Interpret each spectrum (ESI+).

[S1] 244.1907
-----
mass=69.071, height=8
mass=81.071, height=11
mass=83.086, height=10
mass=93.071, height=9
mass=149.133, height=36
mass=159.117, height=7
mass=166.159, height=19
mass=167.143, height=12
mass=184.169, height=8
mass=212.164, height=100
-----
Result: Likely formula C13H25NO3 ([M+H]+, ion C13H26NO3+). Class: Fatty Acyls. Estimated probability 0.97. Eluted at 286 s.
Peak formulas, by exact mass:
  212.164 C12H22NO2+ loss of CH4O
  184.169 C11H22NO+ loss of C2H4O2
  167.143 C11H19O+ loss of C2H7NO2
  166.159 C11H20N+ loss of C2H6O3
  159.117 C12H15+ loss of CH11NO3
  149.133 C11H17+ loss of C2H9NO3
  93.071 C7H9+ loss of C6H17NO3
  83.086 C6H11+ loss of C7H15NO3
  81.071 C6H9+ loss of C7H17NO3
  69.071 C5H9+ loss of C8H17NO3

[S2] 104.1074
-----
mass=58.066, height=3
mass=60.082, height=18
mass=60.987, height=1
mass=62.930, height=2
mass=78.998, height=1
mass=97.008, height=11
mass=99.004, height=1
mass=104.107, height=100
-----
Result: Ion formula C5H14NO+; adduct and structure open. Class: Organonitrogen compounds. May be an in-source fragment. Estimated probability 1.00. Eluted at 312 s.
Peak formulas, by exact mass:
  104.107 precursor
  60.082 C3H10N+ loss of C2H4O
  58.066 C3H8N+ loss of C2H6O

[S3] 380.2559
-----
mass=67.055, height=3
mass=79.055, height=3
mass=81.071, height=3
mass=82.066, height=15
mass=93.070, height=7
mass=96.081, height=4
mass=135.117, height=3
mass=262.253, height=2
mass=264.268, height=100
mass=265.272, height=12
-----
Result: [M+H]+ of SPBP 18:1;O2, C18H38NO5P; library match, given at the level the spectrum supports. (sphingoid base phosphate). Eluted at 336 s.
Peak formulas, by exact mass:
  135.117 C10H15+
  96.081 C6H10N+
  93.070 C7H9+
  82.066 C5H8N+
  81.071 C6H9+
  79.055 C6H7+
  67.055 C5H7+

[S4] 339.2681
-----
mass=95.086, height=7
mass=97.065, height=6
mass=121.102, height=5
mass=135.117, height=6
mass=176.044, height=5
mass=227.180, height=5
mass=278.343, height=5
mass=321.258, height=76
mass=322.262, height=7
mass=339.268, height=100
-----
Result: Ion formula probably C24H35O+. Estimated probability 0.59. Eluted at 347 s.
Peak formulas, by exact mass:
  339.268 precursor
  321.258 C24H33+ loss of H2O
  227.180 C17H23+ loss of C7H12O
  135.117 C10H15+
  121.102 C9H13+
  97.065 C6H9O+
  95.086 C7H11+

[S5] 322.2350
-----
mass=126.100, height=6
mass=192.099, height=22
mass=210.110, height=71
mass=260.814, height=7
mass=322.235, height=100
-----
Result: Ion formula C17H33NNaO3+; adduct and structure open. Estimated probability 0.94. Eluted at 377 s.
Peak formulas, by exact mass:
  322.235 precursor
  210.110 C9H17NNaO3+ loss of C8H16
  192.099 C9H15NNaO2+ loss of C8H18O
Structure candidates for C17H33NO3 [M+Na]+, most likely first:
  octan-2-yl 7-acetamidoheptanoate, CCCCCCC(C)OC(=O)CCCCCCNC(C)=O, p=0.12
  octan-3-yl 7-acetamidoheptanoate, CCCCCC(CC)OC(=O)CCCCCCNC(C)=O, p=0.03
  other, p=0.85

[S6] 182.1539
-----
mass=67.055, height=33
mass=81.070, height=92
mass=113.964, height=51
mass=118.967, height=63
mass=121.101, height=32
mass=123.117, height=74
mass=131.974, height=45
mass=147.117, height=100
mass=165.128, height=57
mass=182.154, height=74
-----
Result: Ion formula C11H20NO+; adduct and structure open. Estimated probability 0.97. Eluted at 400 s.
Peak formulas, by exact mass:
  182.154 precursor
  165.128 C11H17O+ loss of NH3
  147.117 C11H15+ loss of H2O + NH3
  123.117 C9H15+ loss of C2H5NO
  121.101 C9H13+ loss of C2H7NO
  81.070 C6H9+ loss of C5H11NO
  67.055 C5H7+ loss of C6H13NO

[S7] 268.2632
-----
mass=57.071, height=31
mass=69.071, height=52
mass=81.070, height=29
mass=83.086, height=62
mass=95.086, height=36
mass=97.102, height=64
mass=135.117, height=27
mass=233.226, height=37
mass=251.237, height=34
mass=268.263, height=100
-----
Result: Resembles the [M+H]+ spectrum of FA 18:1 amide (m/z 282.2791); the precursor differs by -CH2. That gives C17H33NO ([M+H]+). Likely change: one CH2 fewer (demethylated form or lower homolog). Eluted at 446 s.
Peak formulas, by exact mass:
  268.263 precursor
  251.237 C17H31O+ loss of NH3
  233.226 C17H29+ loss of H2O + NH3
  135.117 C10H15+ loss of C7H19NO
  97.102 C7H13+ loss of C10H21NO
  95.086 C7H11+ loss of C10H23NO
  83.086 C6H11+ loss of C11H23NO
  81.070 C6H9+ loss of C11H25NO
  69.071 C5H9+ loss of C12H25NO
  57.071 C4H9+

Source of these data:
Source: Rattus norvegicus
Acquired on: Q Exactive
Sleep: sleep deprivation
Method: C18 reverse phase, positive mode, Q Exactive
Treatment: control diet
Time: time point 4
Material: blood plasma
Extract: methanol-water methanol-water (4:1)
Strain: Sprague Dawley
Latitude and longitude as deposited: 42.06 N, 87.67 W
Study: ONR Primary - Stool and Plasma
Tags: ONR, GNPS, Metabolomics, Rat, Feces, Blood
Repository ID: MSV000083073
